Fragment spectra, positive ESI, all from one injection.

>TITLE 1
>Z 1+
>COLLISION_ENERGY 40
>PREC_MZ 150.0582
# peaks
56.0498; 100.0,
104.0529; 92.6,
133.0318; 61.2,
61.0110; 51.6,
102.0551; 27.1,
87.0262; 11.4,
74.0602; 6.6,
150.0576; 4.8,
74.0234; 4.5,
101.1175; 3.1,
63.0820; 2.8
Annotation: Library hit: Methionine; C5H11NO2S; [M+H]+; CSCCC(N)C(=O)O. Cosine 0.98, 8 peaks. It comes off at 6.2 min.
Peak assignments: 150.0576 C5H12NO2S+ precursor | 133.0318 C5H9O2S+ | 104.0529 C4H10NS+ | 102.0551 C4H8NO2+ | 87.0262 C4H7S+ | 74.0602 C3H8NO+ | 74.0234 C2H4NO2+ | 61.0110 C2H5S+ | 56.0498 C3H6N+

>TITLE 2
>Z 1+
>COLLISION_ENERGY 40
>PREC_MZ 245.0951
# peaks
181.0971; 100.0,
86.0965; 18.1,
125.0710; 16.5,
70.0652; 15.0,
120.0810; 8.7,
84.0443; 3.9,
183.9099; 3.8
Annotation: C10H17N2O3S+; most likely C10H16N2O3S as [M+H]+. No structure assigned. Estimated probability 0.95. It comes off at 6.3 min.
Peak assignments: 181.0971 C9H13N2O2+ | 125.0710 C6H9N2O+ | 120.0810 C8H10N+ | 86.0965 C5H12N+ | 70.0652 C4H8N+
Chance of each structure for C10H16N2O3S [M+H]+: Cyclo(L-Pro-OMet), C[S+]([O-])CCC1NC(=O)C2CCCN2C1=O 48% | none of these 52%

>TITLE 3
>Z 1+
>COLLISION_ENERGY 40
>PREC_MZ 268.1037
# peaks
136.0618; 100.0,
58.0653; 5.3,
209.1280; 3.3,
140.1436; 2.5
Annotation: Tentative composition C10H14N5O4+. Estimated probability 0.88. It comes off at 6.3 min.
Peak assignments: 136.0618 C5H6N5+ | 58.0653 C3H8N+
Chance of each structure for C10H13N5O4 [M+H]+: 2-(hydroxymethyl)-5-(2-imino-1H-purin-9-yl)oxolane-3,4-diol, N=c1nc2c(c[nH]1)ncn2C1OC(CO)C(O)C1O 14% | Adenosine, Nc1ncnc2c1ncn2C1OC(CO)C(O)C1O 5% | Nc1nncc2c1ncn2C1OC(CO)C(O)C1O 4% | none of these 77%

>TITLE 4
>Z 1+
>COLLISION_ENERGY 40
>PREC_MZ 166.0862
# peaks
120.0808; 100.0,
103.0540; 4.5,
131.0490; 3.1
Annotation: [M+H]+, C9H11NO2, NC(Cc1ccccc1)C(=O)O, Phenylalanine [level 2]. It comes off at 6.3 min.
Peak assignments: 131.0490 C9H7O+ | 120.0808 C8H10N+ | 103.0540 C8H7+

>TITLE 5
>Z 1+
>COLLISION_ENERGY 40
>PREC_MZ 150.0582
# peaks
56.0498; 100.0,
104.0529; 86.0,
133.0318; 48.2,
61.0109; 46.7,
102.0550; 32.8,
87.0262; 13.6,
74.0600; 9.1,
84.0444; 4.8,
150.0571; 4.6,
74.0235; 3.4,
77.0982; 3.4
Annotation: Neutral formula C5H11NO2S ([M+H]+); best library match Methionine, SMILES CSCCC(N)C(=O)O. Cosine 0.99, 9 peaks. It comes off at 6.4 min.
Peak assignments: 150.0571 C5H12NO2S+ precursor | 133.0318 C5H9O2S+ | 104.0529 C4H10NS+ | 102.0550 C4H8NO2+ | 87.0262 C4H7S+ | 84.0444 C4H6NO+ | 74.0600 C3H8NO+ | 74.0235 C2H4NO2+ | 61.0109 C2H5S+ | 56.0498 C3H6N+

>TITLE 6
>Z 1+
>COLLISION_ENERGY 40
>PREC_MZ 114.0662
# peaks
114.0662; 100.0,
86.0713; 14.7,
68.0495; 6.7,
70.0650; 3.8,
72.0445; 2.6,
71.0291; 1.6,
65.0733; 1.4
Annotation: C4H8N3O+; most likely C4H7N3O as [M+H]+. No structure assigned. Estimated probability 0.97. It comes off at 6.4 min.
Peak assignments: 114.0662 C4H8N3O+ precursor | 86.0713 C3H8N3+ | 72.0445 C3H6NO+
Chance of each structure for C4H7N3O [M+H]+: Creatinine, CN1CC(=O)NC1=N 10% | Cc1[nH]c(N)nc1O (in silico) 3% | none of these 87%

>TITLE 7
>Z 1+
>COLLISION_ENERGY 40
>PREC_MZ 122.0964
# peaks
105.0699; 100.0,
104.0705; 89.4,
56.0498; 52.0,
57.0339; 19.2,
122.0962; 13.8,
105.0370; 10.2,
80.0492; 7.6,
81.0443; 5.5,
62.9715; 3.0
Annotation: Composition C8H12N+; not identified further. Estimated probability 0.99. It comes off at 6.5 min.
Peak assignments: 122.0962 C8H12N+ precursor | 105.0699 C8H9+ | 80.0492 C5H6N+ | 56.0498 C3H6N+
Chance of each structure for C8H11N [M+H]+: Phenethylamine, NCCc1ccccc1 26% | none of these 74%

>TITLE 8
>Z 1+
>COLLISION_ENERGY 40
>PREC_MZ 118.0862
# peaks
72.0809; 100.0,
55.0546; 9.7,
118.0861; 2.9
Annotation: Composition C5H12NO2+; not identified further. Estimated probability 1.00. It comes off at 6.5 min.
Peak assignments: 118.0861 C5H12NO2+ precursor | 72.0809 C4H10N+ | 55.0546 C4H7+

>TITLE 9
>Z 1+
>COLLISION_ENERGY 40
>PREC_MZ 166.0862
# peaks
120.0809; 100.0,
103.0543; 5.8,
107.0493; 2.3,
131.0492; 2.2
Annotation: Phenylalanine, NC(Cc1ccccc1)C(=O)O; C9H11NO2, [M+H]+. No standard was run. Estimated probability 0.94. It comes off at 6.5 min.
Peak assignments: 120.0809 C8H10N+ phenylalanine immonium | 103.0543 C8H7+
Chance of each structure for C9H11NO2 [M+H]+: Phenylalanine, NC(Cc1ccccc1)C(=O)O 94% | none of these 6%

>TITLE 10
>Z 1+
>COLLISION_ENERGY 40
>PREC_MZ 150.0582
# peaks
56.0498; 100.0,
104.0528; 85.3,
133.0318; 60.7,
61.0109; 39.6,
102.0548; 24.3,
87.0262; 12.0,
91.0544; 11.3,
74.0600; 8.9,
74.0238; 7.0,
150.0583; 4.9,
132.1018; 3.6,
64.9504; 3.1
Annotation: Level 2: Methionine | C5H11NO2S | [M+H]+ | CSCCC(N)C(=O)O. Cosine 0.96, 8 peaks. It comes off at 6.6 min.
Peak assignments: 150.0583 C5H12NO2S+ precursor | 133.0318 C5H9O2S+ | 104.0528 C4H10NS+ | 102.0548 C4H8NO2+ | 87.0262 C4H7S+ | 74.0600 C3H8NO+ | 74.0238 C2H4NO2+ | 61.0109 C2H5S+ | 56.0498 C3H6N+

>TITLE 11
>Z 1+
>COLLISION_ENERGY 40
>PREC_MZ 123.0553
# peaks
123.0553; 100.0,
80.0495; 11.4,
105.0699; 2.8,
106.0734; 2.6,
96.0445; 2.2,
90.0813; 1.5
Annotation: C6H7N2O+; most likely C6H6N2O as [M+H]+. No structure assigned. Estimated probability 0.98. It comes off at 6.6 min.
Peak assignments: 123.0553 C6H7N2O+ precursor | 96.0445 C5H6NO+ | 80.0495 C5H6N+
Chance of each structure for C6H6N2O [M+H]+: Nicotinamide, NC(=O)c1cccnc1 30% | Isonicotinamide, NC(=O)c1ccncc1 29% | none of these 41%

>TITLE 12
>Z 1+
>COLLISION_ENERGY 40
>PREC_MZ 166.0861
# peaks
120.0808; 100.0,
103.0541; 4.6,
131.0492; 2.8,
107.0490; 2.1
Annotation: Phenylalanine, C9H11NO2, [M+H]+, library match (level 2). SMILES NC(Cc1ccccc1)C(=O)O. It comes off at 6.7 min.
Peak assignments: 131.0492 C9H7O+ | 120.0808 C8H10N+ | 107.0490 C7H7O+ | 103.0541 C8H7+

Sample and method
Species: Mus musculus
Instrument: Thermo Q Exactive Orbitrap
Material: T cells
Extract: 80% methanol
Sample: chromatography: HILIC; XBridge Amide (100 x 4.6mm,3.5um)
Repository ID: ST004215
